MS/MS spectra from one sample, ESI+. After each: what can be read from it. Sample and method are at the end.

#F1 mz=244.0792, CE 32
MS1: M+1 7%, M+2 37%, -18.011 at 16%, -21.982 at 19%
strong (>30%): 244.0790 [C8H15NNaO6+ (precursor)]
medium (5-30%): 226.0690 [C8H13NNaO5+]
weak (<5%): 61.0158 84.0214 85.0285 [C4H5O2+] 90.0548 [C3H8NO2+] 110.0712 124.0385 [C6H6NO2+] 135.9059 143.0306 181.9174 182.9120 185.0463 185.9104 193.9799 229.9299
Identity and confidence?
Likely formula C8H15NO6 ([M+Na]+, ion C8H15NNaO6+). Class: Organooxygen compounds. Elutes at 5.0 min.
Structure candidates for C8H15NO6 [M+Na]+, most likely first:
  N-Acetyl-D-Mannosamine, CC(=O)NC(C=O)C(O)C(O)C(O)CO (30%)
  N-acetylglucosamine, CC(=O)NC1C(O)OC(CO)C(O)C1O (8%)
  none of these (62%)

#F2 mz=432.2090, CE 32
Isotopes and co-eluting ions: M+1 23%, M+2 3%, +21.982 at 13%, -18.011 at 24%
strong (>30%): 187.0715 [C7H11N2O4+] 201.1234 [C9H17N2O3+] 204.0980 [C7H14N3O4+] 229.1181 [C10H17N2O4+]
medium (5-30%): 72.0809 [C4H10N+] 86.0966 [C5H12N+] 87.0554 [C3H7N2O+] 88.0391 [C3H6NO2+] 124.0396 [C6H6NO2+] 141.1020 [C7H13N2O+] 145.0610 [C5H9N2O3+] 156.1018 [C8H14NO2+] 170.0450 [C7H8NO4+] 171.1495 [C9H19N2O+] 183.1126 [C9H15N2O2+] 186.0873 [C7H12N3O3+] 343.1608 [C14H23N4O6+] 344.1450 [C14H22N3O7+]
What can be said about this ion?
Likely formula C17H29N5O8 ([M+H]+, ion C17H30N5O8+). Class: Polypeptides. Elutes at 5.0 min.

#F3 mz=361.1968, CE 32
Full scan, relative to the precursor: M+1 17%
strong (>30%): 200.1283 [C10H18NO3+] 307.1652 [C16H23N2O4+] 325.1758 [C16H25N2O5+]
medium (5-30%): 84.0805 [C5H10N+] 86.0962 [C5H12N+] 98.0962 [C6H12N+] 116.0705 [C5H10NO2+] 164.1074 [C10H14NO+] 166.1234 [C10H16NO+] 182.1183 [C10H16NO2+] 194.0810 [C10H12NO3+] 212.0923 [C10H14NO4+] 218.1385 [C10H20NO4+] 343.1846 361.1986 [C16H29N2O7+ (precursor)]
weak (<5%): 96.0442 [C5H6NO+] 110.0711 184.0974 [C9H14NO3+]
What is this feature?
Likely formula C16H28N2O7 ([M+H]+, ion C16H29N2O7+). Class: Carboxylic acids and derivatives. Elutes at 5.0 min.

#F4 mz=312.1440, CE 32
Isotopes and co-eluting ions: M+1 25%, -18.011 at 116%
strong (>30%): 248.1284 [C14H18NO3+] 276.1229 [C15H18NO4+] 294.1334 [C15H20NO5+]
medium (5-30%): 84.0804 [C5H10N+] 85.0281 [C4H5O2+] 91.0548 [C7H7+] 120.0809 [C8H10N+] 129.1025 130.0648 [C9H8N+] 132.0811 [C9H10N+] 145.0731 166.0862 [C9H12NO2+] 174.0925 258.1110 266.1392 [C14H20NO4+] 299.0621
weak (<5%): 190.0873 [C11H12NO2+] 212.1072 [C14H14NO+]
Which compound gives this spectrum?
Likely formula C15H21NO6 ([M+H]+, ion C15H22NO6+). Elutes at 5.0 min.
Structure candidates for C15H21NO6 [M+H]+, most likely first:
  CC1OC(O)(CNC(Cc2ccccc2)C(=O)O)C(O)C1O (in silico) (13%)
  none of these (87%)

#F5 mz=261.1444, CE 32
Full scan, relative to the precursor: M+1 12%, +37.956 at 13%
strong (>30%): 84.0444 [C4H6NO+] 86.0965 [C5H12N+] 132.1020 [C6H14NO2+] 261.1443 [C11H21N2O5+ (precursor)]
medium (5-30%): 130.0500 [C5H8NO3+] 170.1178 [C9H16NO2+] 198.1126 [C10H16NO3+] 244.1179 [C11H18NO5+]
weak (<5%): 69.0700
Which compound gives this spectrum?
Neutral formula C11H20N2O5 ([M+H]+); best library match gamma-Glutamylleucine, SMILES CC(C)CC(NC(=O)CCC(N)C(=O)O)C(=O)O. Isomers are not excluded. Compound class: Organic acids and derivatives / Carboxylic acids and derivatives. Elutes at 5.0 min.

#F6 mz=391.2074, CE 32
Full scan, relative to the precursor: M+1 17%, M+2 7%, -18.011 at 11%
strong (>30%): 149.0232 [C8H5O3+] 230.1389 [C11H20NO4+] 307.1653 [C16H23N2O4+] 355.1866 [C17H27N2O6+] 373.1964 [C17H29N2O7+]
medium (5-30%): 70.0653 [C4H8N+] 84.0805 [C5H10N+] 86.0965 [C5H12N+] 110.0711 116.0710 [C5H10NO2+] 129.1026 [C6H13N2O+] 164.1069 [C10H14NO+] 212.1276 [C11H18NO3+] 229.1554 [C11H21N2O3+] 248.1491 [C11H22NO5+] 255.1698 [C13H23N2O3+] 337.1764 [C17H25N2O5+] 391.2039 [C17H31N2O8+ (precursor)]
What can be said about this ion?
Likely formula C17H30N2O8 ([M+H]+, ion C17H31N2O8+). Class: Carboxylic acids and derivatives. Elutes at 5.0 min.
Structure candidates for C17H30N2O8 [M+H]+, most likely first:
  CC(C)CC(NCC(=O)C(O)C(O)C(O)CO)C(=O)N1CCCC1C(=O)O (in silico) (15%)
  none of these (85%)

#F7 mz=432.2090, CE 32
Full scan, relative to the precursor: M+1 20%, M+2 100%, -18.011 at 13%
strong (>30%): 187.0716 [C7H11N2O4+] 201.1235 [C9H17N2O3+] 204.0979 [C7H14N3O4+] 229.1183 [C10H17N2O4+]
medium (5-30%): 86.0965 [C5H12N+] 87.0554 [C3H7N2O+] 88.0393 [C3H6NO2+] 110.0714 [C5H8N3+] 124.0396 [C6H6NO2+] 141.1024 [C7H13N2O+] 145.0609 [C5H9N2O3+] 156.1019 [C8H14NO2+] 170.0450 [C7H8NO4+] 183.1125 [C9H15N2O2+] 186.0881 [C7H12N3O3+] 343.1596 344.1455 [C14H22N3O7+]
weak (<5%): 158.0926
What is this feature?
Likely formula C17H29N5O8 ([M+H]+, ion C17H30N5O8+). Class: Polypeptides. Elutes at 5.1 min.

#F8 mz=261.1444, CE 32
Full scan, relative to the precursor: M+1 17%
strong (>30%): 84.0447 [C4H6NO+] 86.0966 [C5H12N+] 132.1022 [C6H14NO2+]
medium (5-30%): 84.0815 129.1024 130.0506 [C5H8NO3+] 145.0989 198.1124 [C10H16NO3+] 243.1340 [C11H19N2O4+] 244.1181 [C11H18NO5+]
weak (<5%): 85.0092 170.1171 [C9H16NO2+] 209.0992
Which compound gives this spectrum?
[M+H]+ of gamma-Glutamylleucine (C11H20N2O5); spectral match. CC(C)CC(NC(=O)CCC(N)C(=O)O)C(=O)O Stereochemistry is not determined. Compound class: Organic acids and derivatives > Carboxylic acids and derivatives. Elutes at 5.1 min.

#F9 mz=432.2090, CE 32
strong (>30%): 187.0714 [C7H11N2O4+] 201.1235 [C9H17N2O3+] 204.0980 [C7H14N3O4+] 229.1174 [C8H15N5O3+•]
medium (5-30%): 70.0652 [C4H8N+] 86.0963 [C5H12N+] 87.0553 [C3H7N2O+] 88.0393 [C3H6NO2+] 110.0714 [C5H8N3+] 124.0391 [C6H6NO2+] 141.1022 [C7H13N2O+] 145.0607 [C5H9N2O3+] 170.0449 [C7H8NO4+] 183.1125 [C9H15N2O2+] 186.0870 [C7H12N3O3+] 343.1600 344.1447 [C14H22N3O7+] 376.1602 [C14H24N4O8+•]
Best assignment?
Likely formula C17H29N5O8 ([M+H]+, ion C17H30N5O8+). Class: Polypeptides. Elutes at 5.1 min.

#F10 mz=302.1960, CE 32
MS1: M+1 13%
strong (>30%): 85.0285 [C4H5O2+] 302.1962 [C15H28NO5+ (precursor)]
medium (5-30%): 60.0806 [C3H10N+] 81.0701 [C6H9+] 86.0962 [C5H12N+] 95.0857 [C7H11+] 123.0804 [C8H11O+] 141.0910 [C8H13O2+] 185.1660 213.1593 225.1125 [C12H17O4+] 243.1232 [C12H19O5+]
weak (<5%): 70.0651 72.0807 [C4H10N+] 84.0445 [C4H6NO+] 110.0709 136.0748 144.1019
What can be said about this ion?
CAR 8:1;O, C15H27NO5, [M+H]+; acylcarnitine by its class-specific fragments. The places of the oxygens and of any double bond are not determined. Elutes at 5.1 min.

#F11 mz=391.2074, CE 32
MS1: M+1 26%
strong (>30%): 149.0237 [C8H5O3+] 230.1389 [C11H20NO4+] 307.1654 [C16H23N2O4+] 355.1862 [C17H27N2O6+] 373.1975 [C17H29N2O7+]
medium (5-30%): 70.0652 [C4H8N+] 72.0808 [C4H10N+] 84.0808 [C5H10N+] 86.0965 [C5H12N+] 110.0713 116.0707 [C5H10NO2+] 129.1022 [C6H13N2O+] 164.1075 [C10H14NO+] 212.1279 [C11H18NO3+] 229.1547 [C11H21N2O3+] 255.1726 337.1794 391.2072 [C17H31N2O8+ (precursor)]
Best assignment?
Likely formula C17H30N2O8 ([M+H]+, ion C17H31N2O8+). Class: Carboxylic acids and derivatives. Elutes at 5.2 min.
Structure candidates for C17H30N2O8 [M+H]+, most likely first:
  CC(C)CC(NCC(=O)C(O)C(O)C(O)CO)C(=O)N1CCCC1C(=O)O (in silico) (15%)
  none of these (85%)

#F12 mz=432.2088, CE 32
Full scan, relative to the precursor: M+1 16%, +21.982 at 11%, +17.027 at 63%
strong (>30%): 187.0713 [C7H11N2O4+] 201.1234 [C9H17N2O3+] 204.0980 [C7H14N3O4+] 229.1180 [C10H17N2O4+]
medium (5-30%): 84.0810 [C5H10N+] 86.0964 [C5H12N+] 87.0554 [C3H7N2O+] 88.0393 [C3H6NO2+] 110.0717 [C5H8N3+] 124.0396 [C6H6NO2+] 141.1022 [C7H13N2O+] 145.0609 [C5H9N2O3+] 156.1020 [C8H14NO2+] 170.0447 [C7H8NO4+] 183.1129 [C9H15N2O2+] 186.0878 [C7H12N3O3+] 343.1643 344.1447 [C14H22N3O7+]
Annotation?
Likely formula C17H29N5O8 ([M+H]+, ion C17H30N5O8+). Class: Polypeptides. Elutes at 5.2 min.

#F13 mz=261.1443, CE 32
strong (>30%): 84.0445 [C4H6NO+] 86.0965 [C5H12N+] 132.1021 [C6H14NO2+] 261.1418 [C11H21N2O5+ (precursor)]
medium (5-30%): 130.0501 [C5H8NO3+] 142.0501 [C6H8NO3+] 198.1127 [C10H16NO3+] 244.1182 [C11H18NO5+]
weak (<5%): 86.0601 [C4H8NO+] 169.0862 [C9H13O3+]
Best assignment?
[M+H]+, C11H20N2O5, CC(C)CC(NC(=O)CCC(N)C(=O)O)C(=O)O, gamma-Glutamylleucine [level 2] Regioisomers cannot be ruled out by MS2. Class: Carboxylic acids and derivatives. Elutes at 5.2 min.

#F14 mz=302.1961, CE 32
strong (>30%): 85.0285 [C4H5O2+] 302.1966 [C15H28NO5+ (precursor)]
medium (5-30%): 60.0811 [C3H10N+] 95.0858 [C7H11+] 123.0800 [C8H11O+] 141.0909 [C8H13O2+] 225.1121 [C12H17O4+]
weak (<5%): 81.0698 [C6H9+] 84.0813 86.0965 [C5H12N+] 110.0715 120.0818 144.1017 [C7H14NO2+] 159.1001 185.1656 243.1244
Annotation?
[M+H]+ of CAR 8:1;O, C15H27NO5 (rule-based lipid annotation). Only the carbons, unsaturation and extra oxygens of the chain are known. Elutes at 5.3 min.

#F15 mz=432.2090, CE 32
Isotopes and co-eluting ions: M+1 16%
strong (>30%): 187.0717 [C7H11N2O4+] 201.1236 [C9H17N2O3+] 204.0981 [C7H14N3O4+] 229.1186 [C10H17N2O4+]
medium (5-30%): 70.0652 [C4H8N+] 86.0965 [C5H12N+] 87.0553 [C3H7N2O+] 88.0395 [C3H6NO2+] 110.0717 [C5H8N3+] 124.0396 [C6H6NO2+] 141.1019 [C7H13N2O+] 145.0603 [C5H9N2O3+] 156.1024 [C8H14NO2+] 170.0448 [C7H8NO4+] 183.1136 [C9H15N2O2+] 186.0890 343.1651 344.1442
What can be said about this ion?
Likely formula C17H29N5O8 ([M+H]+, ion C17H30N5O8+). Class: Polypeptides. Elutes at 5.3 min.

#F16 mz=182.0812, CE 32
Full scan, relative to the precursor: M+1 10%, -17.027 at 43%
strong (>30%): 123.0442 [C7H7O2+] 136.0758 [C8H10NO+] 165.0548 [C9H9O3+]
medium (5-30%): 105.9348 119.0493 [C8H7O+] 147.0442 [C9H7O2+] 149.9610 182.0809 [C9H12NO3+ (precursor)]
weak (<5%): 71.9295 72.9372 89.9397 90.9480 91.0544 [C7H7+] 102.9478 117.9345
Identity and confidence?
[M+H]+ of Tyrosine (C9H11NO3); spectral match. NC(Cc1ccc(O)cc1)C(=O)O Stereochemistry is not determined. Belongs to Organic acids and derivatives / Carboxylic acids and derivatives. Elutes at 5.3 min.

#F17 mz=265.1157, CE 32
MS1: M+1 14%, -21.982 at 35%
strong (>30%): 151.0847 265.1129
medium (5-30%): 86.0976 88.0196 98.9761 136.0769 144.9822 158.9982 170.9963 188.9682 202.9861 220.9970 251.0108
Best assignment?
Unknown. Elutes at 5.3 min.

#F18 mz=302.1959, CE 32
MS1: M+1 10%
strong (>30%): 85.0285 [C4H5O2+] 95.0856 [C7H11+] 302.1966 [C15H28NO5+ (precursor)]
medium (5-30%): 60.0807 [C3H10N+] 81.0700 [C6H9+] 123.0800 [C8H11O+] 141.0910 [C8H13O2+] 225.1124 [C12H17O4+] 243.1244
weak (<5%): 86.0961 [C5H12N+] 97.0655 144.1029 [C7H14NO2+] 159.1007 [C8H15O3+] 161.0718 185.1663
Which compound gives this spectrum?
CAR 8:1;O, C15H27NO5, [M+H]+; acylcarnitine by its class-specific fragments. Only the carbons, unsaturation and extra oxygens of the chain are known. Elutes at 5.3 min.

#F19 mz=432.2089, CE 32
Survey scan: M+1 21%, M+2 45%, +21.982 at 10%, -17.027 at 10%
strong (>30%): 187.0715 [C7H11N2O4+] 201.1235 [C9H17N2O3+] 204.0980 [C7H14N3O4+] 229.1185 [C10H17N2O4+]
medium (5-30%): 86.0965 [C5H12N+] 87.0554 [C3H7N2O+] 88.0398 [C3H6NO2+] 110.0714 [C5H8N3+] 124.0395 [C6H6NO2+] 141.1022 [C7H13N2O+] 145.0618 [C5H9N2O3+] 170.0445 [C7H8NO4+] 183.1122 [C9H15N2O2+] 186.0879 [C7H12N3O3+] 343.1607 [C14H23N4O6+] 344.1454 [C14H22N3O7+]
weak (<5%): 84.0442 156.1024 [C8H14NO2+]
Identity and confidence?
Likely formula C17H29N5O8 ([M+H]+, ion C17H30N5O8+). Class: Polypeptides. Elutes at 5.3 min.

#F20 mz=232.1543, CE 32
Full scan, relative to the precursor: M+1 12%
strong (>30%): 85.0285 [C4H5O2+] 232.1544 [C11H22NO4+ (precursor)]
medium (5-30%): 60.0809 [C3H10N+] 143.0706 [C7H11O3+] 173.0802 [C8H13O4+] 183.9123 217.9537
weak (<5%): 100.1114 112.1127 144.1041 186.1472 199.9424
What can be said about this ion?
CAR 4:0, C11H21NO4, [M+H]+; acylcarnitine by its class-specific fragments. Branching and the place of the chain on the backbone are not determined. Elutes at 5.4 min.

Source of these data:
Organism or sample type: Homo sapiens
Acquired on: Thermo Q Exactive HF-X Orbitrap
Preparation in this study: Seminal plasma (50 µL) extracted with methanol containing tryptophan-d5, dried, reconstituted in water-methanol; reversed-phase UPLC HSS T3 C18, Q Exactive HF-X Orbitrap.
Sample: material: seminal plasma; birth outcome: Not-live birth; clinical group: low semen quality; seminal quality: LSQ
Title: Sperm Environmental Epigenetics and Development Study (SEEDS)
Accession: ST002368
